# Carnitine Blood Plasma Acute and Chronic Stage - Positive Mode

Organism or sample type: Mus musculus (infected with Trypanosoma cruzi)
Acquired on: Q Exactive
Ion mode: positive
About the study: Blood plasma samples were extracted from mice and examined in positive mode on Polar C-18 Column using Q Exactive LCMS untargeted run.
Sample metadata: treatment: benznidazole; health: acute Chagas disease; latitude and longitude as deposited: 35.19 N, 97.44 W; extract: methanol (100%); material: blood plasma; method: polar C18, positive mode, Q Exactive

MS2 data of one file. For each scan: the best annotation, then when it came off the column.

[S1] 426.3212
81.0705 ... 64 = C6H9+; 93.0704 ... 47 = C7H9+; 95.0860 ... 64 = C7H11+; 104.1073 ... 110; 105.0704 ... 48 = C8H9+; 107.0859 ... 66 = C8H11+
109.1015 ... 52 = C8H13+; 119.0856 ... 90 = C9H11+; 133.1012 ... 49 = C10H13+; 145.1013 ... 94 = C11H13+; 147.1169 ... 68 = C11H15+; 159.1168 ... 95 = C12H15+
199.1480 ... 84 = C15H19+; 213.1641 ... 72 = C16H21+; 245.1544 ... 53; 337.2529 ... 50 = C24H33O+ loss of H11NO4; 355.2628 ... 999 = C24H35O2+ loss of H9NO3; 373.2729 ... 515
Result: The ion is C24H44NO5+. tR 5.6 min.

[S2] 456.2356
60.0814 ... 110 = C3H10N+; 86.0969 ... 431 = C5H12N+; 104.1074 ... 848 = C5H14NO+; 125.0001 ... 244 = C2H6O4P+; 184.0733 ... 999 = C5H15NO4P+; 438.2240 ... 72
456.2354 ... 458 = precursor
Result: Likely formula C19H38NO9P ([M+H]+, ion C19H39NO9P+). Class: Glycerophospholipids. tR 3.9 min.
Ranked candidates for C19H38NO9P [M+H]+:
  CCOC(=O)CCCCCCCC(=O)OCC(O)COP(=O)([O-])OCC[N+](C)(C)C (in silico) 0.13
  other 0.87

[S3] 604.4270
57.0706 ... 46 = C4H9+; 69.0704 ... 49 = C5H9+; 73.0655 ... 51 = C4H9O+; 85.1018 ... 318 = C6H13+; 87.0443 ... 42 = C4H7O2+; 89.0602 ... 999 = C4H9O2+
117.0910 ... 53 = C6H13O2+; 133.0861 ... 526 = C6H13O3+; 173.1537 ... 202 = C10H21O2+; 177.1122 ... 200 = C8H17O4+; 217.1795 ... 51 = C12H25O3+; 587.3978 ... 49
Result: Likely formula C28H58O12 ([M+NH4]+, ion C28H62NO12+). Class: Organooxygen compounds. tR 5.4 min.
Ranked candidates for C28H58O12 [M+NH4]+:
  CCCCCCOCCOCCOCCOCCOCCOCCOCCOCCOCCOCCOCCO 0.49
  CCC(C)CCOCCOCCOCCOCCOCCOCCOCCOCCOCCOCCOCCO (in silico) 0.04
  other 0.47

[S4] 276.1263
79.0548 ... 193 = C6H7+ loss of C6H15NO4S; 91.0546 ... 219 = C7H7+ loss of C5H15NO4S; 93.0703 ... 558 = C7H9+ loss of C5H13NO4S; 107.0494 ... 199 = C7H7O+ loss of C5H15NO3S; 107.0860 ... 133 = C8H11+ loss of C4H11NO4S; 117.0701 ... 274 = C9H9+ loss of C3H13NO4S
121.0649 ... 333 = C8H9O+ loss of C4H13NO3S; 135.0805 ... 999 = C9H11O+ loss of C3H11NO3S; 153.0909 ... 108 = C9H13O2+ loss of C3H9NO2S; 163.0753 ... 703 = C10H11O2+ loss of C2H11NO2S; 180.8880 ... 115; 181.0860 ... 571 = C10H13O3+ loss of C2H9NOS
199.0965 ... 424 = C10H15O4+ loss of C2H7NS; 208.8832 ... 145; 226.8936 ... 122; 252.8724 ... 160; 259.0996 ... 749 = C12H19O4S+ loss of NH3; 276.1261 ... 198 = precursor
Result: Tentative composition C12H22NO4S+. tR 2.9 min.

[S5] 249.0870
55.9351 ... 351; 74.0241 ... 186 = C2H4NO2+ loss of C10H9NO2; 84.9601 ... 170; 118.0653 ... 282 = C8H8N+ loss of C4H5NO4; 130.0649 ... 135 = C9H8N+ loss of C3H5NO4; 132.0810 ... 203 = C9H10N+ loss of C3H3NO4
144.0808 ... 109 = C10H10N+ loss of C2H3NO4; 146.0600 ... 652 = C9H8NO+ loss of C3H5NO3; 158.0597 ... 49 = C10H8NO+ loss of C2H5NO3; 159.0916 ... 136 = C10H11N2+ loss of C2H2O4; 176.0704 ... 198 = C10H10NO2+ loss of C2H3NO2; 188.0707 ... 999 = C11H10NO2+ loss of CH3NO2
192.9113 ... 111; 194.9444 ... 121; 205.0971 ... 102 = C11H13N2O2+ loss of CO2; 213.8856 ... 48; 225.8854 ... 116; 225.9142 ... 214
Result: Likely formula C12H12N2O4 ([M+H]+, ion C12H13N2O4+). tR 1.7 min.
Ranked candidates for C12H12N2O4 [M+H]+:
  2-(carboxyamino)-3-(1H-indol-3-yl)propanoic acid, O=C(O)NC(Cc1c[nH]c2ccccc12)C(=O)O 0.11
  3-(2-amino-2-carboxyethyl)indole-1-carboxylic acid, NC(Cc1cn(C(=O)O)c2ccccc12)C(=O)O 0.03
  other 0.86

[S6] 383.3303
67.0550 ... 112 = C5H7+; 79.0549 ... 114 = C6H7+; 81.0704 ... 416 = C6H9+; 93.0704 ... 218 = C7H9+; 95.0862 ... 307 = C7H11+; 107.0859 ... 294 = C8H11+
109.1016 ... 308 = C8H13+; 119.0854 ... 119 = C9H11+; 121.1015 ... 265 = C9H13+; 127.1121 ... 251 = C8H15O+; 135.1173 ... 215 = C10H15+; 145.1013 ... 112 = C11H13+
147.1172 ... 254 = C11H15+; 149.1326 ... 122 = C11H17+; 159.1168 ... 251 = C12H15+; 161.1325 ... 115 = C12H17+; 365.3211 ... 359 = C27H41+ loss of H2O; 383.3312 ... 999 = precursor
Result: The ion is C27H43O+. Class: Steroids and steroid derivatives. tR 5.8 min.

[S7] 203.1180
131.0856 ... 47 = C10H11+ loss of C2H4N2O; 158.0961 ... 56 = C11H12N+ loss of CH3NO; 159.0804 ... 118 = C11H11O+ loss of CH4N2; 171.0678 ... 218 = C11H9NO+•; 186.0913 ... 999 = C12H12NO+ loss of NH3; 203.1179 ... 397 = precursor
Result: Likely formula C12H14N2O ([M+H]+, ion C12H15N2O+). tR 1.3 min.

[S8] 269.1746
69.0706 ... 167 = C5H9+; 81.0704 ... 287 = C6H9+ loss of C9H16O4; 93.0702 ... 225 = C7H9+ loss of C8H16O4; 95.0860 ... 297 = C7H11+ loss of C8H14O4; 105.0700 ... 231 = C8H9+ loss of C7H16O4; 107.0859 ... 235 = C8H11+ loss of C7H14O4
109.1015 ... 171 = C8H13+ loss of C7H12O4; 119.0860 ... 145 = C9H11+ loss of C6H14O4; 133.1012 ... 229 = C10H13+ loss of C5H12O4; 135.0809 ... 180 = C9H11O+ loss of C6H14O3; 151.1113 ... 135 = C10H15O+ loss of C5H10O3; 179.1064 ... 216 = C11H15O2+ loss of C4H10O2
187.1488 ... 145 = C14H19+ loss of CH6O4; 191.1435 ... 165 = C13H19O+ loss of C2H6O3; 228.2320 ... 237; 233.1535 ... 321 = C15H21O2+ loss of 2 H2O; 251.1635 ... 206; 269.1745 ... 999 = precursor
Result: The ion is C15H25O4+. tR 2.9 min.
Ranked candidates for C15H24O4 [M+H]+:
  CC1CCC2C(C)COC3OC4(C)CCC1C32OO4 0.07
  Deoxydihydro-artemisinin, CC1CCC2C(C)C(O)OC3OC4(C)CCC1C32O4 0.06
  other 0.87

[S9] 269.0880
55.9352 ... 42; 72.9379 ... 77; 79.0546 ... 41 = C6H7+ loss of C4H6N4O5; 81.0703 ... 102 = C6H9+ loss of C4H4N4O5; 84.0448 ... 43 = C4H6NO+ loss of C6H7N3O4; 85.0289 ... 41 = C4H5O2+ loss of C6H8N4O3
95.0861 ... 43 = C7H11+ loss of C3H2N4O5; 137.0458 ... 999 = C5H5N4O+ loss of C5H8O4; 228.2320 ... 81; 258.9759 ... 109
Result: Likely formula C10H12N4O5 ([M+H]+, ion C10H13N4O5+). tR 0.6 min.
Ranked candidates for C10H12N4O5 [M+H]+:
  Allopurinol riboside, OCC1OC(n2ncc3c(O)ncnc32)C(O)C1O 0.28
  2-(6-hydroxypurin-9-yl)oxane-3,4,5-triol, Oc1ncnc2c1ncn2C1OCC(O)C(O)C1O 0.05
  other 0.67

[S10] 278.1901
55.9352 ... 60; 84.0812 ... 99 = C5H10N+ loss of C15H14; 91.0547 ... 422 = C7H7+ loss of C13H17N; 105.0702 ... 315 = C8H9+ loss of C12H15N; 115.9642 ... 137; 117.0701 ... 300 = C9H9+ loss of C11H15N
129.0700 ... 53 = C10H9+ loss of C10H15N; 155.0855 ... 89 = C12H11+ loss of C8H13N; 178.0777 ... 46 = C14H10+•; 179.0854 ... 57 = C14H11+ loss of C6H13N; 191.0855 ... 191 = C15H11+ loss of C5H13N; 203.0855 ... 46
205.1013 ... 81 = C16H13+ loss of C4H11N; 213.9217 ... 127; 218.1087 ... 112 = C17H14+•; 233.1323 ... 281 = C18H17+ loss of C2H7N; 236.9379 ... 55; 278.1900 ... 999 = precursor
Result: The ion is C20H24N+. tR 4.8 min.

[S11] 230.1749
55.0549 ... 75 = C4H7+ loss of C8H17NO3; 67.0549 ... 94 = C5H7+ loss of C7H17NO3; 69.0704 ... 135 = C5H9+ loss of C7H15NO3; 81.0704 ... 82 = C6H9+ loss of C6H15NO3; 83.0860 ... 157 = C6H11+ loss of C6H13NO3; 93.0704 ... 83 = C7H9+ loss of C5H15NO3
107.0858 ... 82 = C8H11+ loss of C4H13NO3; 111.0805 ... 56 = C7H11O+ loss of C5H13NO2; 149.1321 ... 171 = C11H17+ loss of CH7NO3; 166.1589 ... 198 = C11H20N+ loss of CH2O2 + H2O; 167.1429 ... 73 = C11H19O+ loss of CH5NO2; 194.1538 ... 71 = C12H20NO+ loss of 2 H2O
212.1644 ... 999 = C12H22NO2+ loss of H2O
Result: Likely formula C12H23NO3 ([M+H]+, ion C12H24NO3+). tR 4.5 min.
Ranked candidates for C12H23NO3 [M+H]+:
  12-amino-12-oxododecanoic acid, NC(=O)CCCCCCCCCCC(=O)O (in silico) 0.21
  other 0.79

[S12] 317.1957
55.0550 ... 471 = C4H7+; 69.0705 ... 430 = C5H9+; 70.0948 ... 287; 79.0545 ... 79 = C6H7+; 81.0707 ... 72 = C6H9+; 83.0497 ... 286 = C5H7O+
84.9602 ... 237; 95.0861 ... 83 = C7H11+; 101.0602 ... 999 = C5H9O2+; 107.0859 ... 101 = C8H11+; 111.0444 ... 819 = C6H7O2+; 129.0546 ... 748 = C6H9O3+ loss of C10H20O3
135.1167 ... 292 = C10H15+ loss of C6H14O6; 147.0650 ... 485 = C6H11O4+ loss of C10H18O2; 153.1278 ... 476 = C10H17O+ loss of C6H12O5; 171.1380 ... 415 = C10H19O2+ loss of C6H10O4; 248.8996 ... 179; 281.1745 ... 249 = C16H25O4+ loss of 2 H2O
Result: Likely formula C16H28O6 ([M+H]+, ion C16H29O6+). tR 5.4 min.

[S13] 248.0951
79.0548 ... 442 = C6H7+ loss of C4H11NO4S; 83.0497 ... 293 = C5H7O+ loss of C5H11NO3S; 84.9602 ... 84; 95.0494 ... 118 = C6H7O+ loss of C4H11NO3S; 107.0494 ... 999 = C7H7O+ loss of C3H11NO3S; 111.0443 ... 59 = C6H7O2+ loss of C4H11NO2S
125.0597 ... 86 = C7H9O2+ loss of C3H9NO2S; 135.0441 ... 315 = C8H7O2+ loss of C2H11NO2S; 153.0544 ... 153 = C8H9O3+ loss of C2H9NOS; 171.0650 ... 279 = C8H11O4+ loss of C2H7NS; 196.9323 ... 234; 206.9169 ... 68
224.9272 ... 755; 231.0684 ... 900 = C10H15O4S+ loss of NH3; 248.0935 ... 177 = precursor
Result: The ion is C10H18NO4S+. tR 1.1 min.

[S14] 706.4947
57.0706 ... 622 = C4H9+; 73.0654 ... 103 = C4H9O+; 87.0447 ... 107 = C4H7O2+; 89.0601 ... 999 = C4H9O2+; 117.0912 ... 80 = C6H13O2+; 133.0860 ... 499 = C6H13O3+
177.1123 ... 190 = C8H17O4+; 187.1694 ... 150 = C11H23O2+; 231.1954 ... 117 = C13H27O3+
Result: Likely formula C33H68O14 ([M+NH4]+, ion C33H72NO14+). tR 5.7 min.
Ranked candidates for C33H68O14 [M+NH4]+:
  CCCCCCCOCCOCCOCCOCCOCCOCCOCCOCCOCCOCCOCCOCCOCCO (in silico) 0.19
  other 0.81

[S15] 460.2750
73.0290 ... 999 = C3H5O2+; 87.0444 ... 55 = C4H7O2+; 89.0601 ... 512 = C4H9O2+; 133.0854 ... 391 = C6H13O3+; 177.1123 ... 153 = C8H17O4+; 205.1077 ... 55 = C9H17O5+
415.2518 ... 172; 439.7289 ... 44; 440.2021 ... 42; 443.2462 ... 70
Result: Likely formula C19H38O11 ([M+NH4]+, ion C19H42NO11+). Class: Carboxylic acids and derivatives. tR 3.5 min.
Ranked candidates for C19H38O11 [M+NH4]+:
  O=COCCOCCOCCOCCOCCOCCOCCOCCOCCO (in silico) 0.21
  other 0.79

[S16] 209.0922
55.0186 ... 79 = C3H3O+ loss of C7H10N2O2; 110.0603 ... 507 = C6H8NO+ loss of C4H5NO2; 122.0601 ... 466 = C7H8NO+ loss of C3H5NO2; 134.0598 ... 99 = C8H8NO+ loss of C2H5NO2; 136.0757 ... 52 = C8H10NO+ loss of C2H3NO2; 144.9583 ... 106
146.0600 ... 239 = C9H8NO+ loss of CH5NO2; 152.0705 ... 999 = C8H10NO2+ loss of C2H3NO; 157.9928 ... 63; 164.0705 ... 859 = C9H10NO2+ loss of CH3NO; 167.9751 ... 91; 180.0655 ... 167 = C9H10NO3+ loss of CH3N
185.9281 ... 92; 185.9688 ... 63; 185.9868 ... 90; 192.0655 ... 275 = C10H10NO3+ loss of NH3; 203.9382 ... 121; 209.0939 ... 134 = precursor
Result: The ion is C10H13N2O3+. tR 0.6 min.

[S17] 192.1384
69.9642 ... 173; 100.0762 ... 45 = C5H10NO+ loss of C7H8; 105.0704 ... 45 = C8H9+ loss of C4H9NO; 109.0654 ... 96 = C7H9O+ loss of C5H9N; 119.0494 ... 999 = C8H7O+ loss of C4H11N; 123.9648 ... 123
133.0651 ... 93 = C9H9O+ loss of C3H9N; 192.1383 ... 753 = precursor
Result: The ion is C12H18NO+. Class: Benzene and substituted derivatives. tR 5.1 min.

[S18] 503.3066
87.0446 ... 101 = C4H7O2+; 89.0602 ... 999 = C4H9O2+; 133.0860 ... 668 = C6H13O3+; 177.1125 ... 201 = C8H17O4+
Result: undecaethylene glycol, OCCOCCOCCOCCOCCOCCOCCOCCOCCOCCOCCO; C22H46O12, [M+H]+. No standard was run. tR 3.4 min.
Ranked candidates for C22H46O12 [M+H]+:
  undecaethylene glycol, OCCOCCOCCOCCOCCOCCOCCOCCOCCOCCOCCO 0.94
  other 0.06
